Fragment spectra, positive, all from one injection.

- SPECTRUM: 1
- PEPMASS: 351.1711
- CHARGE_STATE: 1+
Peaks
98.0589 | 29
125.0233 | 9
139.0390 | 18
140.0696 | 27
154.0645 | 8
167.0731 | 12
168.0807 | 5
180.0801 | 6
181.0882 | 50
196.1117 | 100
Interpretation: C21H23N2O3+; most likely C21H22N2O3 as [M+H]+. No structure assigned. RT 7.8 min.

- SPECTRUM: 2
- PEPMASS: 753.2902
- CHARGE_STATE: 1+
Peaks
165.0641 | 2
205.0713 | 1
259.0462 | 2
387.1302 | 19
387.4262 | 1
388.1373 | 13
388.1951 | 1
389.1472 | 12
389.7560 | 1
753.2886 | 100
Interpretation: No confident match or formula. RT 8.1 min.

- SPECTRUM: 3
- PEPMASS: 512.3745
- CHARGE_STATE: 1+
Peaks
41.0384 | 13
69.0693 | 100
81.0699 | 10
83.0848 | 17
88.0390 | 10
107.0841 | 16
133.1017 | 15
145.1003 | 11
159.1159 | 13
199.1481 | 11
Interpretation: Composition C32H50NO4+; not identified further. Class: Steroids and steroid derivatives. RT 8.5 min.

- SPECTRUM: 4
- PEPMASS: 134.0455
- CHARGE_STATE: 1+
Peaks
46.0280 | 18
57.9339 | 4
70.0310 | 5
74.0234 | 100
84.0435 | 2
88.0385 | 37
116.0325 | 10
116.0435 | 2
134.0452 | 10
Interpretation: Fragments: 88.0385 C3H6NO2+, 74.0234 C2H4NO2+, 46.0280 CH4NO+. Composition C4H8NO4+; not identified further. Class: Carboxylic acids and derivatives. RT 8.5 min.

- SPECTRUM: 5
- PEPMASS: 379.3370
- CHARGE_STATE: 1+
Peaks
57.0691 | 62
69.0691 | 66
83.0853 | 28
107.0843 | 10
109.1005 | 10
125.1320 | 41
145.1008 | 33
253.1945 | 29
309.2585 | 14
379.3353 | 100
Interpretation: Main product ions: 145.1008 C11H13+, 125.1320 C9H17+, 69.0691 C5H9+, 57.0691 C4H9+. Composition C28H43+; not identified further. Class: Steroids and steroid derivatives. RT 8.6 min.
Ranked candidates: 0.26 Ergosterol, CC(C)C(C)C=CC(C)C1CCC2C3=CC=C4CC(O)CCC4(C)C3CCC21C as [M+H-H2O]+; 0.08 CC(C)C(C)C=CC(C)C1CCC2C3C(O)C=C4CC(O)CCC4(C)C3CCC12C as [M+H-2H2O]+; 0.04 CC1=C(C=CC2=CCCC3(C)C2CCC3C(C)C=CC(C)C(C)C)CC(O)CC1 as [M+H-H2O]+; 0.03 ergosta-7,22-diene-3beta,6beta-diol, CC(C)C(C)C=CC(C)C1CCC2C3=CC(O)C4CC(O)CCC4(C)C3CCC21C as [M+H-2H2O]+; 0.59 something else

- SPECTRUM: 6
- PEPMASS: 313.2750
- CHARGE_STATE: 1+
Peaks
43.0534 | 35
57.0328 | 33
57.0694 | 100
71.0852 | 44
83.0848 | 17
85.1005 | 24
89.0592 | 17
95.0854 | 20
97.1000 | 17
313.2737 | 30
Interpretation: Fragment formulas: 95.0854 C7H11+, 85.1005 C6H13+, 71.0852 C5H11+, 57.0694 C4H9+, 57.0328 C3H5O+, 43.0534 C3H7+. Composition C19H37O3+; not identified further. Class: Glycerolipids. RT 8.7 min.

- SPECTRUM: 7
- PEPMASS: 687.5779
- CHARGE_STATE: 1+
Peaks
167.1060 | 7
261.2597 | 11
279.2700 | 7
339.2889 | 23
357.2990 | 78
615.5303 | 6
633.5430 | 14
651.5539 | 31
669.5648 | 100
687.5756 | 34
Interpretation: Best formula C40H78O8 as [M+H]+; not identified further. RT 8.7 min.

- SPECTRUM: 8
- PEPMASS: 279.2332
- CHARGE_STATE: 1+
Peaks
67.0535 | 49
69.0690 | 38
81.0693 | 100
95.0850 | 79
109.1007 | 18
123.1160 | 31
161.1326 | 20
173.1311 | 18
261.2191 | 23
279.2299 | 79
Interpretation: Fragment formulas: 261.2191 C18H29O+, 123.1160 C9H15+, 95.0850 C7H11+, 81.0693 C6H9+, 69.0690 C5H9+, 67.0535 C5H7+. Composition C18H31O2+; not identified further. Class: Fatty Acyls. RT 8.8 min.

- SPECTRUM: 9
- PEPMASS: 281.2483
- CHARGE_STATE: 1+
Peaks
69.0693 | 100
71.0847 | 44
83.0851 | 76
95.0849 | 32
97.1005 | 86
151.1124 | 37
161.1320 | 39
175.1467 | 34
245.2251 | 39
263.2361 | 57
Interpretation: Composition C18H33O2+; not identified further. Class: Fatty Acyls. RT 8.9 min.

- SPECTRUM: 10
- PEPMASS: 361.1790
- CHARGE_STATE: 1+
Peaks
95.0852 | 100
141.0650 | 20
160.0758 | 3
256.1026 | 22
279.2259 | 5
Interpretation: Composition C22H26NaO3+; not identified further. This ion alone may not settle the call. RT 9.0 min.

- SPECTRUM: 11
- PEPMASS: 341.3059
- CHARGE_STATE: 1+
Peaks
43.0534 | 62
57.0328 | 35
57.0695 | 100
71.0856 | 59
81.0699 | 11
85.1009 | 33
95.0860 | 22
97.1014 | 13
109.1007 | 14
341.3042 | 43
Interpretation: Main product ions: 71.0856 C5H11+, 57.0695 C4H9+. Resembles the [M+H-H2O]+ spectrum of MG 14:0 (m/z 285.2424); the precursor differs by +C4H8. Ion formula C21H41O3+. Most simply C4H8 more (longer chain), position undetermined. The link is tentative. RT 9.2 min.

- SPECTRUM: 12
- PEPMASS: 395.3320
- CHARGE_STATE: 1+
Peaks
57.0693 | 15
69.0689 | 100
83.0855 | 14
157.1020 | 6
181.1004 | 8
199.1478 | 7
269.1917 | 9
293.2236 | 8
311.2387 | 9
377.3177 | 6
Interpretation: Main product ions: 181.1004 C14H13+, 83.0855 C6H11+, 69.0689 C5H9+, 57.0693 C4H9+. Composition C28H43O+; not identified further. Class: Steroids and steroid derivatives. RT 9.6 min.

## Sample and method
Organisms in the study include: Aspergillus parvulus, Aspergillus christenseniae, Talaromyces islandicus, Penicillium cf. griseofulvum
Mass spectrometer: 6545 Q-TOF LC/MS
Data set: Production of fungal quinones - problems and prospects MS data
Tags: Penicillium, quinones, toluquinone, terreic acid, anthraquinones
